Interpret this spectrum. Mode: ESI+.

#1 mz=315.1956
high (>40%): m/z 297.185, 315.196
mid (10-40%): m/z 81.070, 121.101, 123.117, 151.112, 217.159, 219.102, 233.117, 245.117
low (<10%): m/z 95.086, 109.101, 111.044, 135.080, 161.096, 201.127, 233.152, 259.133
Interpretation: Composition C20H27O3+; not identified further. Likely class: Prenol lipids. Estimated probability 1.00. Elutes at 645 s.
Peak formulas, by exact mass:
  m/z 315.196 C20H27O3+ precursor
  m/z 297.185 C20H25O2+ loss of H2O
  m/z 259.133 C16H19O3+ loss of C4H8
  m/z 245.117 C15H17O3+ loss of C5H10
  m/z 233.117 C14H17O3+ loss of C6H10
  m/z 219.102 C13H15O3+ loss of C7H12
  m/z 217.159 C15H21O+ loss of C5H6O2
  m/z 201.127 C14H17O+ loss of C6H10O2
  m/z 161.096 C11H13O+ loss of C9H14O2
  m/z 151.112 C10H15O+ loss of C10H12O2
  m/z 135.080 C9H11O+ loss of C11H16O2
  m/z 123.117 C9H15+ loss of C11H12O3
  m/z 111.044 C6H7O2+
  m/z 109.101 C8H13+
  m/z 95.086 C7H11+
  m/z 81.070 C6H9+

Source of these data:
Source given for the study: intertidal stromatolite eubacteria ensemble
MS platform: Q Exactive
Setting: stromatolite barrage pool
Material: pool water (dissolved organic matter)
Site: S3
Method: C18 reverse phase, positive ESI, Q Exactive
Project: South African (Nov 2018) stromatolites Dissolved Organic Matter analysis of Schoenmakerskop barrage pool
